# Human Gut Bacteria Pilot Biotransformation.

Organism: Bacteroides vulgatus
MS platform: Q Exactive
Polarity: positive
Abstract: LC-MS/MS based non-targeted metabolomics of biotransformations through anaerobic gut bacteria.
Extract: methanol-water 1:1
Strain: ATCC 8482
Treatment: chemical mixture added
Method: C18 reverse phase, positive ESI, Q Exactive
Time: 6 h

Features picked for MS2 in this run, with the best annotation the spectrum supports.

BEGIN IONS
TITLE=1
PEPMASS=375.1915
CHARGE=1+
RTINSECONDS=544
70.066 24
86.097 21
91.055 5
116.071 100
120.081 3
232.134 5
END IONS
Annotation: Likely formula C20H26N2O5 ([M+H]+, ion C20H27N2O5+). Class: Carboxylic acids and derivatives.

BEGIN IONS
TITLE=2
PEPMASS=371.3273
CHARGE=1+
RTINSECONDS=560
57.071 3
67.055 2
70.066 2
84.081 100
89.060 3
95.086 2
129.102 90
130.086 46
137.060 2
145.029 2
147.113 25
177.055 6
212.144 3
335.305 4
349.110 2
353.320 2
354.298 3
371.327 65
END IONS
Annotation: C21H42N2O3, [M+H]+, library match (level 2). SMILES C(C)CCCCCCCCCCCCC(=O)NC(CCCCN)C(=O)O Branching and double-bond position are not determined by this spectrum.

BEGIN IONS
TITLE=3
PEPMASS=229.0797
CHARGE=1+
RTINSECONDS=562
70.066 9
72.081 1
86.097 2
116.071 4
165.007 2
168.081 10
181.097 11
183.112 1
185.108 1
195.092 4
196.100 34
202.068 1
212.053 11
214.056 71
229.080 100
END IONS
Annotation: Likely formula C13H12N2S ([M+H]+, ion C13H13N2S+).
Candidates for C13H12N2S [M+H]+, with the chance of each: 10-methyl-3-phenothiazinamine, CN1c2ccccc2Sc2cc(N)ccc21 (0.13); 2-amino-5-methyl-4-(4-methylphenyl)thiophene-3-carbonitrile, Cc1ccc(-c2c(C)sc(N)c2C#N)cc1 (0.04); 10-methylphenothiazin-1-amine, CN1c2ccccc2Sc2cccc(N)c21 (0.03); not listed (0.80)

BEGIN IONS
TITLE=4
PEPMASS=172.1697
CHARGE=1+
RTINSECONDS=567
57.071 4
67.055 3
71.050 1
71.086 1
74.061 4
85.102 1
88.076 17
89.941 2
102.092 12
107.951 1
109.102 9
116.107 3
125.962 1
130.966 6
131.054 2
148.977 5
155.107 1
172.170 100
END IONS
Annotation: Likely formula C10H21NO ([M+H]+, ion C10H22NO+).
Candidates for C10H21NO [M+H]+, with the chance of each: Decanamide, CCCCCCCCCC(N)=O (0.19); N,N-Dimethyloctanamide, CCCCCCCC(=O)N(C)C (0.08); not listed (0.73)

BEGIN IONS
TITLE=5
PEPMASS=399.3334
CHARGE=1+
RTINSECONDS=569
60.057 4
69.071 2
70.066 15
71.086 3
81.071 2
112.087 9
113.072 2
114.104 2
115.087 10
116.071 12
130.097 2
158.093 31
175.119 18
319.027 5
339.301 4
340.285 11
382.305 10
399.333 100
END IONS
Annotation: Likely formula C21H42N4O3 ([M+H]+, ion C21H43N4O3+). Class: Carboxylic acids and derivatives.

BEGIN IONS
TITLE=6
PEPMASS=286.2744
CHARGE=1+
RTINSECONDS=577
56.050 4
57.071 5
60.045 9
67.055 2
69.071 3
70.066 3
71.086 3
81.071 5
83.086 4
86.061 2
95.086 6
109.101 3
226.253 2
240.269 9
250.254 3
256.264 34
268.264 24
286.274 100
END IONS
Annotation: Ion formula C17H36NO2+; adduct and structure open. Class: Organooxygen compounds.

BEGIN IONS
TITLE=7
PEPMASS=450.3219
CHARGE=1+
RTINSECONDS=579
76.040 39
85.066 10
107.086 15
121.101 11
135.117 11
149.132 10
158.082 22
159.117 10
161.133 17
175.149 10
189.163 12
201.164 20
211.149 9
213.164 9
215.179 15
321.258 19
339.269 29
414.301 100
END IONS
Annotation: [M+H]+ of Glycoursodeoxycholic acid (C26H43NO5); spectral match. CC(CCC(=O)NCC(=O)O)C1CCC2C3C(O)CC4CC(O)CCC4(C)C3CCC12C A positional isomer or stereoisomer could give the same spectrum. (Steroids and steroid derivatives)

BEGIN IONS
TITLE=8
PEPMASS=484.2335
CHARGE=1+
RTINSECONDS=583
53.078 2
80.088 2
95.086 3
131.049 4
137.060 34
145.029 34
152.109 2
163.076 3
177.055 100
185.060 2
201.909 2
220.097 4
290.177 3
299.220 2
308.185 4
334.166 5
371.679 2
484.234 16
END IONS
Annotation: Ion formula C27H34NO7+; adduct and structure open.

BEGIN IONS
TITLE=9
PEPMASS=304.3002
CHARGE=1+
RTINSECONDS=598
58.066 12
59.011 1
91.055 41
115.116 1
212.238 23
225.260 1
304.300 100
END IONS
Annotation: Benzododecinium, CCCCCCCCCCCC[N+](C)(C)Cc1ccccc1 or a close isomer (C21H38N, [M]+). Class: Benzene and substituted derivatives.
Candidates for C21H38N [M]+, with the chance of each: Benzododecinium, CCCCCCCCCCCC[N+](C)(C)Cc1ccccc1 (0.97); not listed (0.03)

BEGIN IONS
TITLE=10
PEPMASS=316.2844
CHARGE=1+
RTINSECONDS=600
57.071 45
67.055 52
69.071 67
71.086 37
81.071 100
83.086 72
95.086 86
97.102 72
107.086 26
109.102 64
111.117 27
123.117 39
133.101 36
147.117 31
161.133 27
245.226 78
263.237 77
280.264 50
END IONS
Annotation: Ion formula C18H38NO3+; adduct and structure open.

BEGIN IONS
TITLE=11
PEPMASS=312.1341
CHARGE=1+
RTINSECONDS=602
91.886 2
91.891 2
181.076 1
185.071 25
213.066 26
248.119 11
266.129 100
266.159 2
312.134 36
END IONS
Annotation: Likely formula C17H17N3O3 ([M+H]+, ion C17H18N3O3+).
Candidates for C17H17N3O3 [M+H]+, with the chance of each: CC(C)C(NC(=O)c1cc2c(cn1)[nH]c1ccccc12)C(=O)O (0.31); CC(C)C(NC(=O)c1nccc2c1[nH]c1ccccc12)C(=O)O (in silico) (0.09); not listed (0.60)

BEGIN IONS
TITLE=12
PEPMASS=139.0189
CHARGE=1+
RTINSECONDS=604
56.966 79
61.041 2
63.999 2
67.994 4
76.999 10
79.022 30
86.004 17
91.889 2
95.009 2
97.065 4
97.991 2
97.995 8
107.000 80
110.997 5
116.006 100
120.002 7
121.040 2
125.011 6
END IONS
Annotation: No confident match or formula.

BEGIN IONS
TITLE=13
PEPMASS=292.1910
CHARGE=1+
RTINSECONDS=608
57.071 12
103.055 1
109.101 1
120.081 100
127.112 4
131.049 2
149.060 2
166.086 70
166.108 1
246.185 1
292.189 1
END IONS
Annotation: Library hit: Phe-C8:0; C17H25NO3; [M+H]+; C(C)CCCCCC(=O)NC(Cc1ccccc1)C(=O)O. No standard was run, so an isomer is possible.

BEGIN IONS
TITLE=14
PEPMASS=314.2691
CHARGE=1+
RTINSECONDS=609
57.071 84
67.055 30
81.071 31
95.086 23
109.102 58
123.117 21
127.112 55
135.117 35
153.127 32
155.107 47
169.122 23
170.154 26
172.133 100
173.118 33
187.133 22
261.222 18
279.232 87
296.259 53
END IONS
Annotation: Ion formula C18H36NO3+; adduct and structure open. Class: Fatty Acyls.

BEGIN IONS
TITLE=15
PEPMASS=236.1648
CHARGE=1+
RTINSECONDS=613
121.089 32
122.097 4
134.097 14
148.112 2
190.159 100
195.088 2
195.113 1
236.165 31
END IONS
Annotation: Likely formula C14H21NO2 ([M+H]+, ion C14H22NO2+). Class: Carboxylic acids and derivatives.
Candidates for C14H21NO2 [M+H]+, with the chance of each: 2-(2,6-dimethylanilino)-4-methylpentanoic acid, Cc1cccc(C)c1NC(CC(C)C)C(=O)O (0.11); 2-(3,5-dimethylanilino)-4-methylpentanoic acid, Cc1cc(C)cc(NC(CC(C)C)C(=O)O)c1 (0.06); not listed (0.83)

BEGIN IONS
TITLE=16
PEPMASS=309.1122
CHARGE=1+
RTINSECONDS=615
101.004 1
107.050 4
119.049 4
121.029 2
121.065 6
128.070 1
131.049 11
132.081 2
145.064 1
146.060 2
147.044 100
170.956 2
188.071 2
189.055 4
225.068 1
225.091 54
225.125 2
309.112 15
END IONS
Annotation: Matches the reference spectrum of Bisdemethoxycurcumin. Formula C19H16O4, ion [M+H]+, structure O=C(C=Cc1ccc(O)cc1)CC(=O)C=Cc1ccc(O)cc1. The spectrum does not separate it from 5-hydroxy-1,7-bis(4-hydroxyphenyl)hepta-1,4,6-trien-3-one (O=C(C=Cc1ccc(O)cc1)C=C(O)C=Cc1ccc(O)cc1). Belongs to Phenylpropanoids and polyketides > Diarylheptanoids.

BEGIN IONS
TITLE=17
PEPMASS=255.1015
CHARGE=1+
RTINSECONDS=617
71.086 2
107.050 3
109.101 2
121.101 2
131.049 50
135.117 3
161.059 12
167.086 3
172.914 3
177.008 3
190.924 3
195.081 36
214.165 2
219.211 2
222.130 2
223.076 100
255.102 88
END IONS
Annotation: Ion formula C16H15O3+; adduct and structure open.

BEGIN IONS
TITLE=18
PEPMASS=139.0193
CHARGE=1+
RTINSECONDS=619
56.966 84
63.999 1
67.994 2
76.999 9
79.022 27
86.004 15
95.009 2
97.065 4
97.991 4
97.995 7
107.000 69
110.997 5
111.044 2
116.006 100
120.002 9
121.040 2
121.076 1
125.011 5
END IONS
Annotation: Unknown.

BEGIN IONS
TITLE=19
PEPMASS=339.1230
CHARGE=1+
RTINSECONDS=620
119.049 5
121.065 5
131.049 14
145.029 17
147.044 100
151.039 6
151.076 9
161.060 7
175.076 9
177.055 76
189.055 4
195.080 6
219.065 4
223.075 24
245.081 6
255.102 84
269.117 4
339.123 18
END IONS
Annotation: Level 2: Demethoxycurcumin | C20H18O5 | [M+H]+ | COc1cc(C=CC(=O)CC(=O)C=Cc2ccc(O)cc2)ccc1O Stereochemistry is not determined.

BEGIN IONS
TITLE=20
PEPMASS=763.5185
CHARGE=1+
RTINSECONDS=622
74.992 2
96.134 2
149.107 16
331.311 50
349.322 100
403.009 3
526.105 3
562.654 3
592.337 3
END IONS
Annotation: No confident match or formula.

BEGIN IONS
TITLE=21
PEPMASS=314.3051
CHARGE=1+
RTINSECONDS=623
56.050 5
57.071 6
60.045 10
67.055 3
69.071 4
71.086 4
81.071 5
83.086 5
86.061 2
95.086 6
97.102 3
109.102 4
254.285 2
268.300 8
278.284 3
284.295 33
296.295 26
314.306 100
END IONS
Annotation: Ion formula C19H40NO2+; adduct and structure open.
Candidates for C19H39NO2 [M+H]+, with the chance of each: 2-amino-1-hydroxynonadecan-3-one, CCCCCCCCCCCCCCCCC(=O)C(N)CO (0.10); not listed (0.90)

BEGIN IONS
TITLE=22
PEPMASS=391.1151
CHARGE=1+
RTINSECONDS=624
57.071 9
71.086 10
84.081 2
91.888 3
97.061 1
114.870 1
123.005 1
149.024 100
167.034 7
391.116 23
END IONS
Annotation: Likely formula C21H20O6 ([M+Na]+, ion C21H20NaO6+).
Candidates for C21H20O6 [M+Na]+, with the chance of each: curcumin, COc1cc(C=CC(=O)CC(=O)C=Cc2ccc(O)c(OC)c2)ccc1O (0.18); not listed (0.82)

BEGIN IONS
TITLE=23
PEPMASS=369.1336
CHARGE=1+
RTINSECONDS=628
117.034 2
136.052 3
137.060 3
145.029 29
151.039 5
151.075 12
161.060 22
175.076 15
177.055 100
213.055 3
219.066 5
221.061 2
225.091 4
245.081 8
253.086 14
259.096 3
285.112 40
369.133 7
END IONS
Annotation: [M+H]+ of curcumin (C21H20O6); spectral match. COc1cc(C=CC(=O)CC(=O)C=Cc2ccc(O)c(OC)c2)ccc1O Ambiguous: COc1cc(C=CC(=O)C=C(O)C=Cc2ccc(O)c(OC)c2)ccc1O fits too. Compound class: Phenylpropanoids and polyketides / Diarylheptanoids.

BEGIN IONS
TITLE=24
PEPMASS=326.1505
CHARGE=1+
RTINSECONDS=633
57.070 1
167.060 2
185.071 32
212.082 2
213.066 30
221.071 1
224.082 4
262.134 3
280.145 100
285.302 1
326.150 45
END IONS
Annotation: Likely formula C18H19N3O3 ([M+H]+, ion C18H20N3O3+).
Candidates for C18H19N3O3 [M+H]+, with the chance of each: CCC(C)C(NC(=O)c1cc2c(cn1)[nH]c1ccccc12)C(=O)O (0.05); CC(C)CC(NC(=O)c1nccc2c1[nH]c1ccccc12)C(=O)O (in silico) (0.04); CC(C)CC(NC(=O)c1cc2c(cn1)[nH]c1ccccc12)C(=O)O (0.03); not listed (0.88)

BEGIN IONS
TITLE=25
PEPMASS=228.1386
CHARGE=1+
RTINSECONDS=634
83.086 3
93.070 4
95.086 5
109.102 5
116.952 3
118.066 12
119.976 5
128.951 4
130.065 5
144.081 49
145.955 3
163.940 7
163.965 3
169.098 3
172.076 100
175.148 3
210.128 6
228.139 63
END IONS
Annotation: Ion formula C15H18NO+; adduct and structure open.

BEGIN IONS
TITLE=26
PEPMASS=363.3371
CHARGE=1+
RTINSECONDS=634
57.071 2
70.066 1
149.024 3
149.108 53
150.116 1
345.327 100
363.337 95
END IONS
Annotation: Likely formula C23H42N2O ([M+H]+, ion C23H43N2O+).

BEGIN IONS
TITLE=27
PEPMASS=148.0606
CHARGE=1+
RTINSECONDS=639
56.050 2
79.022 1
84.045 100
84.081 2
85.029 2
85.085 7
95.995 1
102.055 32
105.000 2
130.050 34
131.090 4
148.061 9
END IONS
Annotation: [M+H]+ of glutamic acid (C5H9NO4); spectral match. NC(CCC(=O)O)C(=O)O. Compound class: Organic acids and derivatives > Carboxylic acids and derivatives.

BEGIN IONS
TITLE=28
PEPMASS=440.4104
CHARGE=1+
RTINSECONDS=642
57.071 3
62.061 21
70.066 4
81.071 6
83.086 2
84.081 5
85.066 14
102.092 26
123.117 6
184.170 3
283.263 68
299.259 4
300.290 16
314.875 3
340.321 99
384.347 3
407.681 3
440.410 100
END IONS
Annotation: Likely formula C27H53NO3 ([M+H]+, ion C27H54NO3+). Class: Fatty Acyls.
Candidates for C27H53NO3 [M+H]+, with the chance of each: CCCCCCCCCCCCCCCC(=O)OCCN1C(C)(C)CC(O)CC1(C)C (in silico) (0.20); not listed (0.80)

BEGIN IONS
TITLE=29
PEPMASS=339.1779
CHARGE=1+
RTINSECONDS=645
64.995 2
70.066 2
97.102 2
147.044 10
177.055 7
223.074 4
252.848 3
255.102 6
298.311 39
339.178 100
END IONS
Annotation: Unassigned.
